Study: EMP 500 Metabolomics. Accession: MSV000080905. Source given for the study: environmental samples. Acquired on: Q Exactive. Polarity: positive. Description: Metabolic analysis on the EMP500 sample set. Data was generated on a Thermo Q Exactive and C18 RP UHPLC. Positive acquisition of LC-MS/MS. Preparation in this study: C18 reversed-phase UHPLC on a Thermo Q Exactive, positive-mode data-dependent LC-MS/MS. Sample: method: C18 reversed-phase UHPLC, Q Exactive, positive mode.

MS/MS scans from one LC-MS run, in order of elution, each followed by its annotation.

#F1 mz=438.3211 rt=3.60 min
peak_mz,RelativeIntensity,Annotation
67.0545,8,C5H7+
79.0543,8,C6H7+
81.0700,12,C6H9+
85.0284,5,C4H5O2+
86.0963,12,C5H12N+
91.0542,9,C7H7+
93.0698,9,C7H9+
95.0854,6,C7H11+
104.1069,100,C5H14NO+
105.0700,8,C8H9+
107.0490,8,C7H7O+
109.0649,7,C7H9O+
117.0700,6,C9H9+
119.0857,8,C9H11+
124.9998,5,
129.0697,6,C10H9+
131.0856,10,C10H11+
135.0800,6,C9H11O+
143.0857,6,C11H11+
145.1008,6,C11H13+
169.1008,5,C13H13+
184.0731,18,C9H12O4+•
ID: Ion formula probably C25H44NO5+.

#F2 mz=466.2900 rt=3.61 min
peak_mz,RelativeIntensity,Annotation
59.0609,1,
60.0811,5,C3H10N+
67.0545,1,
69.0701,1,
81.0701,1,
86.0964,19,C5H12N+
93.0699,1,
104.1069,88,C5H14NO+
105.1103,2,
109.0647,1,
124.9997,7,C2H6O4P+
184.0732,100,C5H15NO4P+
185.0768,2,
258.1090,1,
283.2264,3,
448.2823,5,C22H43NO6P+ (loss of H2O)
466.2926,15,precursor
ID: Fragments are those of a lysophosphatidylcholine. Mass fits LPC 14:1, C22H44NO7P, as [M+H]+.

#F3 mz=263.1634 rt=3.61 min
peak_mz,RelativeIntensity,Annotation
81.0700,42,C6H9+
87.0441,57,C4H7O2+
91.0545,49,C7H7+
93.0699,60,C7H9+
95.0490,69,C6H7O+
105.0697,40,C8H9+
107.0855,39,C8H11+
117.0700,68,C9H9+
119.0856,100,C9H11+
129.0698,40,C10H9+
131.0854,60,C10H11+
143.0853,88,C11H11+
145.1009,63,C11H13+
157.1013,47,C12H13+
161.0962,70,C11H13O+
169.1010,49,C13H13+ (loss of C3H10O3)
183.1166,36,C14H15+ (loss of C2H8O3)
185.1319,53,C14H17+ (loss of C2H6O3)
187.1114,62,C13H15O+ (loss of C3H8O2)
205.1220,58,C13H17O2+ (loss of C3H6O)
245.1543,37,C16H21O2+ (loss of H2O)
263.1636,42,precursor
ID: The ion is C16H23O3+.

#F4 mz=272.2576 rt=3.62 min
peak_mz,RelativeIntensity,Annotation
55.0547,5,C4H7+
56.0500,9,C3H6N+
57.0703,4,C4H9+
60.0448,2,C2H6NO+
67.0545,5,C5H7+
69.0702,7,C5H9+
71.0857,3,C5H11+
79.0544,4,C6H7+
81.0700,8,C6H9+
82.0652,3,C5H8N+
83.0492,2,C5H7O+
83.0857,5,C6H11+
93.0700,4,C7H9+
95.0855,8,C7H11+
97.1013,3,C7H13+
107.0853,3,C8H11+
109.1012,3,C8H13+
121.1013,3,C9H13+
224.2373,17,C15H30N+ (loss of CH4O2)
236.2373,10,C16H30N+ (loss of 2 H2O)
254.2476,100,C16H32NO+ (loss of H2O)
255.2507,6,
ID: Level 3: related to SPB 17:1;O2, with -CH2 (-14.0157 Da). So [M+H]+ of C16H33NO2. Suggests one CH2 fewer (demethylated form or lower homolog). The formula is firmer than the structure.

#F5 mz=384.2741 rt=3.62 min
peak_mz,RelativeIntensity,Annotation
67.0546,51,C5H7+
71.0494,65,C4H7O+
79.0543,73,C6H7+
81.0699,100,C6H9+
87.0441,48,C4H7O2+
91.0541,80,C7H7+
93.0698,98,C7H9+
95.0855,65,C7H11+
99.0441,68,C5H7O2+
105.0698,83,C8H9+
109.0649,47,C7H9O+
117.0697,69,C9H9+
119.0853,65,C9H11+
121.0648,73,C8H9O+
129.0696,60,C10H9+
131.0856,92,C10H11+
133.1012,46,C10H13+
139.0751,62,C8H11O2+
143.0856,59,C11H11+
145.1011,63,C11H13+
159.1168,59,C12H15+
171.1015,66,C9H15O3+
ID: The ion is C21H38NO5+.

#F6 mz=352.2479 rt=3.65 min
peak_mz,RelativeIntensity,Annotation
67.0545,48,C5H7+
79.0544,47,C6H7+
81.0700,63,C6H9+
91.0542,100,C7H7+
93.0698,75,C7H9+
95.0855,53,C7H11+
105.0699,85,C8H9+
107.0854,48,C8H11+
117.0698,94,C9H9+
119.0855,81,C9H11+
121.1011,36,C9H13+
129.0698,62,C10H9+
131.0855,97,C10H11+
133.1011,68,C10H13+
143.0855,49,C11H11+
145.1012,61,C11H13+
147.1167,46,C11H15+
157.1013,39,C12H13+
169.1011,40,C13H13+
171.1168,47,C13H15+
173.1324,37,C13H17+
187.1481,51,C14H19+
ID: Likely formula C20H30O4 ([M+NH4]+, ion C20H34NO4+). Likely class: Fatty Acyls.

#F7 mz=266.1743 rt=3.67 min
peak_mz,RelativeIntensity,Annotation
67.0545,5,C5H7+
73.0286,13,C3H5O2+
81.0699,21,C6H9+
86.0965,3,C5H12N+
87.0440,10,C4H7O2+
89.0597,15,
93.0698,5,C7H9+
95.0855,17,C7H11+
107.0488,7,C7H7O+
109.0647,20,C7H9O+
109.1013,3,C8H13+
110.0966,3,C7H12N+
133.0857,8,
138.0913,25,C8H12NO+
151.1484,5,C11H19+
156.1020,6,C8H14NO2+
167.0856,3,C13H11+ (loss of C2H13NO3)
169.1013,5,C13H13+ (loss of C2H11NO3)
184.0972,12,C9H14NO3+ (loss of C6H10)
220.1696,38,C14H22NO+ (loss of CH2O2)
249.1642,6,
266.1747,100,precursor
ID: The ion is C15H24NO3+.

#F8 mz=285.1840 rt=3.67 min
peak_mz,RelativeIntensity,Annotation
79.0544,11,C6H7+
81.0700,9,C6H9+
89.0598,12,
91.0542,19,C7H7+
93.0698,10,C7H9+
105.0698,10,C8H9+
107.0490,8,C7H7O+
117.0698,22,C9H9+
119.0854,11,C9H11+
129.0697,20,C10H9+
131.0854,16,C10H11+
133.1010,10,C10H13+
143.0854,22,C11H11+
145.1013,11,C11H13+
157.1013,20,C12H13+
169.1008,8,C13H13+
171.1168,24,C13H15+
225.1637,22,C17H21+ (loss of C2H4O2)
239.1469,8,
249.1636,18,C19H21+ (loss of 2 H2O)
267.1735,20,C19H23O+ (loss of H2O)
285.1843,100,precursor
ID: The ion is C19H25O2+.

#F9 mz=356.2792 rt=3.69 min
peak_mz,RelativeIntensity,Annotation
55.0547,2,
57.0704,1,
60.0812,10,C3H10N+
69.0701,4,C5H9+
73.0286,2,
81.0699,1,
83.0856,5,C6H11+
85.0285,100,C4H5O2+
86.0317,1,
87.0441,3,
95.0855,1,
97.1012,8,C7H13+
111.1167,3,
121.1011,1,
144.1020,3,
177.1639,2,
195.1743,14,C13H23O+
213.1848,9,C13H25O2+
297.2053,19,C17H29O4+ (loss of C3H9N)
298.2099,1,
356.2795,48,precursor
ID: Lipid: CAR 13:1 (C20H37NO4, [M+H]+).

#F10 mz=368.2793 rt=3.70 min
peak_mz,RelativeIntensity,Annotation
67.0546,12,C5H7+
79.0544,12,C6H7+
81.0700,23,C6H9+
85.0284,100,C4H5O2+
91.0541,30,C7H7+
93.0698,14,C7H9+
95.0854,32,C7H11+
105.0698,19,C8H9+
107.0856,11,C8H11+
109.0648,16,C7H9O+
109.1011,17,C8H13+
119.0855,29,C9H11+
123.0805,12,C8H11O+
131.0854,10,C10H11+
133.1011,14,C10H13+
145.1008,10,C11H13+
161.1323,16,C12H17+
179.1793,17,C13H23+
189.1274,14,C13H17O+
207.1741,35,C14H23O+
309.2059,46,C18H29O4+ (loss of C3H9N)
368.2795,71,precursor
ID: Level 3: CAR 14:2 | C21H37NO4 | [M+H]+.

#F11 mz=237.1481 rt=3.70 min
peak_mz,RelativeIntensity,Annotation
67.0545,8,C5H7+
79.0544,15,C6H7+
81.0700,21,C6H9+
91.0542,12,C7H7+
93.0699,13,C7H9+
95.0491,58,C6H7O+
95.0855,8,C7H11+
105.0698,16,C8H9+
117.0699,10,C9H9+
119.0855,24,C9H11+
121.0648,17,C8H9O+
121.1012,15,C9H13+
131.0856,10,C10H11+
133.0647,12,C9H9O+
135.1168,17,C10H15+
145.1012,45,C11H13+ (loss of C3H8O3)
147.0804,37,C10H11O+ (loss of C4H10O2)
149.0961,22,C10H13O+ (loss of C4H8O2)
159.1168,9,C12H15+ (loss of C2H6O3)
163.1117,100,C11H15O+ (loss of C3H6O2)
187.1117,17,C13H15O+ (loss of CH6O2)
205.1222,13,C13H17O2+ (loss of CH4O)
ID: The ion is C14H21O3+.

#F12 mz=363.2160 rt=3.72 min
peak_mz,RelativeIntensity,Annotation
67.0546,53,C5H7+
79.0543,40,C6H7+
81.0700,50,C6H9+
85.0648,100,C5H9O+
91.0542,42,C7H7+
93.0699,54,C7H9+
105.0698,37,C8H9+
117.0698,36,C9H9+
119.0855,36,C9H11+
127.0753,52,C7H11O2+
129.0697,33,C10H9+
131.0855,40,C10H11+
133.0649,35,C9H9O+
133.1010,42,C10H13+
135.0803,34,C9H11O+
139.0753,36,C8H11O2+
143.0856,39,C11H11+
145.0647,37,C10H9O+
175.1117,33,C12H15O+
295.1684,34,C20H23O2+ (loss of CH8O3)
313.1794,34,C20H25O3+ (loss of CH6O2)
363.2199,46,precursor
ID: The ion is C21H31O5+.

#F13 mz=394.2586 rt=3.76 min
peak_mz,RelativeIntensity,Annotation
67.0546,55,C5H7+
79.0544,70,C6H7+
81.0336,39,C5H5O+
81.0700,63,C6H9+
85.0285,29,C4H5O2+
91.0542,80,C7H7+
93.0699,100,C7H9+
95.0490,30,C6H7O+
95.0855,36,C7H11+
105.0698,74,C8H9+
107.0491,35,C7H7O+
107.0854,55,C8H11+
117.0698,59,C9H9+
119.0855,49,C9H11+
121.1011,33,C9H13+
129.0698,38,C10H9+
131.0855,75,C10H11+
133.1012,39,C10H13+
135.0804,33,C9H11O+
143.0855,42,C11H11+
145.1013,32,C11H13+
149.0961,27,C10H13O+
ID: Likely formula C22H32O5 ([M+NH4]+, ion C22H36NO5+).

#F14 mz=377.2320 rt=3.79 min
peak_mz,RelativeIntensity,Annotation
67.0545,61,C5H7+
79.0544,85,C6H7+
81.0700,97,C6H9+
83.0493,40,C5H7O+
91.0542,96,C7H7+
93.0699,100,C7H9+
95.0856,57,C7H11+
105.0700,74,C8H9+
107.0491,49,C7H7O+
107.0855,58,C8H11+
109.0647,60,C7H9O+
117.0698,72,C9H9+
119.0854,71,C9H11+
121.1011,39,C9H13+
129.0699,41,C10H9+
131.0856,85,C10H11+
133.1011,47,C10H13+
135.0803,83,C9H11O+
143.0859,48,C11H11+
145.1013,48,C11H13+
149.0963,43,C10H13O+
169.1013,41,C13H13+
ID: Likely formula C22H32O5 ([M+H]+, ion C22H33O5+).

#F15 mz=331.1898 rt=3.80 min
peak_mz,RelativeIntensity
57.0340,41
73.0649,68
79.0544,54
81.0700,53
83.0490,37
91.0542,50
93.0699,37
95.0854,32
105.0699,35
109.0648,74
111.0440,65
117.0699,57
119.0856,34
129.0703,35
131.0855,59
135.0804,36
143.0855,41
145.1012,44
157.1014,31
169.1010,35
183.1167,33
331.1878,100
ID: Unassigned.

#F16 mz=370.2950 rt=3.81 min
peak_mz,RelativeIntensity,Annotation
55.0546,9,C4H7+
60.0812,24,C3H10N+
67.0545,8,C5H7+
69.0702,52,C5H9+
79.0544,8,C6H7+
81.0700,17,C6H9+
83.0856,19,C6H11+
85.0285,92,C4H5O2+
89.0598,23,
91.0540,10,C7H7+
93.0700,11,C7H9+
95.0855,8,C7H11+
97.1012,25,C7H13+
105.0699,10,C8H9+
109.0648,14,C7H9O+
111.1167,24,C8H15+
119.0853,8,C9H11+
133.0858,12,
167.1791,18,C12H23+
268.2626,16,C17H34NO+
311.2232,11,
370.2953,100,precursor
ID: Lipid: CAR 14:1 (C21H39NO4, [M+H]+).

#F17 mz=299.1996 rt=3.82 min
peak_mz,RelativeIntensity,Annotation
81.0699,15,C6H9+
91.0542,17,C7H7+
93.0699,15,C7H9+
95.0855,11,C7H11+
105.0698,13,C8H9+
117.0698,17,C9H9+
119.0855,17,C9H11+
129.0697,26,C10H9+
131.0855,20,C10H11+
133.1010,16,C10H13+
143.0855,30,C11H11+
145.1011,17,C11H13+
155.0854,10,C12H11+
157.1012,22,C12H13+
169.1010,13,C13H13+
171.1167,25,C13H15+
183.1169,15,C14H15+
185.1323,17,C14H17+
197.1324,14,C15H17+
263.1791,16,C20H23+ (loss of 2 H2O)
281.1894,26,C20H25O+ (loss of H2O)
299.1999,100,precursor
ID: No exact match. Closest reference: FA 20:5;O ([M+H-H2O]+ 301.2162), shifted by -2.0157 (-H2). Ion formula C20H27O2+. Treat the relationship as a lead only.

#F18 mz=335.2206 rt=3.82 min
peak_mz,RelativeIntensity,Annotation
67.0546,41,C5H7+
79.0543,68,C6H7+
81.0700,50,C6H9+
91.0541,78,C7H7+
93.0699,75,C7H9+
95.0855,34,C7H11+
105.0698,56,C8H9+
107.0854,40,C8H11+
117.0698,100,C9H9+
119.0855,100,C9H11+
121.1009,48,C9H13+
129.0697,49,C10H9+
131.0855,82,C10H11+
133.1011,59,C10H13+
143.0855,54,C11H11+
145.1010,56,C11H13+
157.1010,44,C12H13+
161.0960,47,C11H13O+
171.1165,35,C13H15+
178.0865,31,
191.1430,57,C13H19O+
299.1997,43,C20H27O2+ (loss of 2 H2O)
ID: Likely formula C20H30O4 ([M+H]+, ion C20H31O4+).

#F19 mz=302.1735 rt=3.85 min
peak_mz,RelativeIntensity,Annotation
69.0700,13,C5H9+
95.0854,19,C7H11+
132.0808,15,C9H10N+
158.0601,13,C10H8NO+
174.0549,22,C10H8NO2+
176.0703,20,C10H10NO2+
178.0863,12,C10H12NO2+
186.0548,12,C11H8NO2+
192.1018,21,C11H14NO2+
202.0860,61,C12H12NO2+
204.1015,14,C12H14NO2+ (loss of C6H10O)
206.0811,27,C11H12NO3+ (loss of C7H12)
215.0939,25,C13H13NO2+•
220.0964,24,C12H14NO3+ (loss of C6H10)
230.1172,26,C14H16NO2+ (loss of C4H8O)
232.0967,36,C13H14NO3+ (loss of C5H10)
238.1223,43,C16H16NO+ (loss of C2H8O2)
256.0027,19,
256.1328,47,C16H18NO2+ (loss of C2H6O)
258.1484,35,C16H20NO2+ (loss of C2H4O)
284.1636,70,C18H22NO2+ (loss of H2O)
302.1743,100,precursor
ID: Ion formula probably C18H24NO3+. Another ion of the same compound would help confirm this.

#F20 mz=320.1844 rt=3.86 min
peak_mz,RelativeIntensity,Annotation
93.0698,10,C7H9+
111.0803,12,C7H11O+
132.0810,6,C9H10N+
134.0599,6,C8H8NO+
150.0547,14,C8H8NO2+
174.0555,5,C10H8NO2+
176.0704,18,C10H10NO2+
178.0520,5,
178.0861,86,C10H12NO2+
202.0862,11,C12H12NO2+
206.0811,12,C11H12NO3+
207.0897,7,
212.1068,7,
220.0966,5,C12H14NO3+
230.1174,66,C14H16NO2+ (loss of C4H10O2)
238.1228,5,C16H16NO+ (loss of C2H10O3)
256.1318,6,
258.1483,24,C16H20NO2+ (loss of C2H6O2)
276.1588,100,C16H22NO3+ (loss of C2H4O)
277.1618,5,
284.1646,10,C18H22NO2+ (loss of 2 H2O)
302.1745,9,C18H24NO3+ (loss of H2O)
ID: The ion is C18H26NO4+.
